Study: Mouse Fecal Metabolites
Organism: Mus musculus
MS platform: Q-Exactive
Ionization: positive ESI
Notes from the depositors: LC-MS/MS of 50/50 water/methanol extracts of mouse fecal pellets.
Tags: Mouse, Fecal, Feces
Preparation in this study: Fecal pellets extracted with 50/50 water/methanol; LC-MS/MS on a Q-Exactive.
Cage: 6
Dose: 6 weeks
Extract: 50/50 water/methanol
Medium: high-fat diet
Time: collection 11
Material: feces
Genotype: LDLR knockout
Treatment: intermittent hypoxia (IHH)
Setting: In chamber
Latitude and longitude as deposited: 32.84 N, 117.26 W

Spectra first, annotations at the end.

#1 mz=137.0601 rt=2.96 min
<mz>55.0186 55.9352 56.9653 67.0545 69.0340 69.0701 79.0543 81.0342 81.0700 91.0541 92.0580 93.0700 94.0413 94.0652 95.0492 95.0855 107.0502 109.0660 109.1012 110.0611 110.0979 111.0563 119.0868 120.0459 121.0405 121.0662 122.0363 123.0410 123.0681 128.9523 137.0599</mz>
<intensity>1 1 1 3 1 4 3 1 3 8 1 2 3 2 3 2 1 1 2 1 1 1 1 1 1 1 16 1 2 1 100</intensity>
<label>"C3H3O+ (C5H6O lost)" "" "" "C5H7+ (C3H2O2 lost)" "C4H5O+ (C4H4O lost)" "" "C6H7+ (C2H2O2 lost)" "C5H5O+ (C3H4O lost)" "C6H9+ (C2O2 lost)" "C7H7+ (CH2O2 lost)" "" "C7H9+ (CO2 lost)" "C6H6O+•" "" "C6H7O+ (C2H2O lost)" "" "C7H7O+ (CH2O lost)" "" "" "" "" "" "" "" "" "" "C7H6O2+•" "" "" "" "precursor"</label>
#2 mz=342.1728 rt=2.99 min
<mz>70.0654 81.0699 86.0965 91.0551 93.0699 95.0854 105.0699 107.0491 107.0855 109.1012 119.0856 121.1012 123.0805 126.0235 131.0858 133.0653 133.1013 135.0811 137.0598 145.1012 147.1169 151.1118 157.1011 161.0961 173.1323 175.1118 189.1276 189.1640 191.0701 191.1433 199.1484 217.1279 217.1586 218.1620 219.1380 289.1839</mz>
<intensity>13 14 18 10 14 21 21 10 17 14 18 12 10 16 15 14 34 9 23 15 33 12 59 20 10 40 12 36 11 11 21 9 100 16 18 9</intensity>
<label>"C4H8N+" "C6H9+" "C5H12N+" "C7H7+" "C7H9+" "C7H11+" "C8H9+" "C7H7O+" "C8H11+" "C8H13+" "C9H11+" "C9H13+" "C8H11O+" "" "C10H11+" "C9H9O+" "C10H13+" "C9H11O+" "C8H9O2+" "C11H13+" "C11H15+" "C10H15O+" "C12H13+" "C11H13O+" "C13H17+" "C12H15O+" "C13H17O+" "C14H21+" "C11H11O3+" "C13H19O+" "C15H19+" "" "C15H21O+" "" "C14H19O2+" ""</label>
#3 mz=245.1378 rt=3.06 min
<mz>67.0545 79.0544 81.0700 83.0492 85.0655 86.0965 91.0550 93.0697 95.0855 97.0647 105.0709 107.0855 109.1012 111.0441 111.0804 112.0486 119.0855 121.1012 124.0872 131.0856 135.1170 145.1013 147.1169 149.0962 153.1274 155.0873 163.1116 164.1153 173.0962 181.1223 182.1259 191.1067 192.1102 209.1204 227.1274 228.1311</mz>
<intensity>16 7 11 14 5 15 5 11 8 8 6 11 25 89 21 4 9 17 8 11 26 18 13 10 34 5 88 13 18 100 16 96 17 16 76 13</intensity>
<label>"C5H7+" "C6H7+" "C6H9+" "C5H7O+" "C5H9O+" "" "C7H7+" "C7H9+" "C7H11+" "C6H9O+" "C8H9+" "C8H11+" "C8H13+" "C6H7O2+" "C7H11O+" "" "C9H11+" "C9H13+" "" "C10H11+" "C10H15+" "C11H13+" "C11H15+ (CH6O5 lost)" "C10H13O+ (C2H8O4 lost)" "C10H17O+ (C2H4O4 lost)" "" "C11H15O+ (CH6O4 lost)" "" "C12H13O+ (H8O4 lost)" "C11H17O2+ (CH2O2 + H2O lost)" "" "C12H15O2+ (3 H2O lost)" "" "" "C12H19O4+ (H2O lost)" ""</label>
#4 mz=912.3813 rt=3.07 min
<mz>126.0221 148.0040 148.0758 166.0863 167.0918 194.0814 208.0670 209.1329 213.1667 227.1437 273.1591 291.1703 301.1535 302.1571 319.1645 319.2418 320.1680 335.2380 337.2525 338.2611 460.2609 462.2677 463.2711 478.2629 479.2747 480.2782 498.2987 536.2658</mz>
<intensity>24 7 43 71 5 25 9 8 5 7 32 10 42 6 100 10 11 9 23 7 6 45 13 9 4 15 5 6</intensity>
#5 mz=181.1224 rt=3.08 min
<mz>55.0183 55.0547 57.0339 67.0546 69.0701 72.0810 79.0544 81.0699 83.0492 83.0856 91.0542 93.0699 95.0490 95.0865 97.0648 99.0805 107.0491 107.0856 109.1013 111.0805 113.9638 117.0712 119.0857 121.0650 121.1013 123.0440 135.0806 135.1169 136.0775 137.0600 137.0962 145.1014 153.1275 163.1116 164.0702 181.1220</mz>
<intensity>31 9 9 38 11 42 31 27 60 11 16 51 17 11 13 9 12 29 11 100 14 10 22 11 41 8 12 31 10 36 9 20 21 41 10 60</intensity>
<label>"C3H3O+" "C4H7+" "C3H5O+" "C5H7+" "C5H9+" "" "C6H7+" "C6H9+" "C5H7O+ (C6H10O lost)" "C6H11+ (C5H6O2 lost)" "C7H7+ (C4H10O2 lost)" "C7H9+ (C4H8O2 lost)" "C6H7O+ (C5H10O lost)" "C7H11+ (C4H6O2 lost)" "C6H9O+ (C5H8O lost)" "C6H11O+ (C5H6O lost)" "C7H7O+ (C4H10O lost)" "C8H11+ (C3H6O2 lost)" "C8H13+ (C3H4O2 lost)" "C7H11O+ (C4H6O lost)" "" "" "C9H11+ (C2H6O2 lost)" "C8H9O+ (C3H8O lost)" "C9H13+ (C2H4O2 lost)" "C7H7O2+ (C4H10 lost)" "C9H11O+ (C2H6O lost)" "C10H15+ (CH2O2 lost)" "" "C8H9O2+ (C3H8 lost)" "C9H13O+ (C2H4O lost)" "C11H13+ (2 H2O lost)" "C10H17O+ (CO lost)" "C11H15O+ (H2O lost)" "" "precursor"</label>

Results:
1 (137.0601): Ion formula C8H9O2+; adduct and structure open.
2 (342.1728): Ion formula C17H28NO4S+; adduct and structure open.
3 (245.1378): Level 4: C12H20O5 | [M+H]+.
4 (912.3813): Not annotated.
5 (181.1224): Ion formula C11H17O2+; adduct and structure open. Possibly an in-source product of 3.
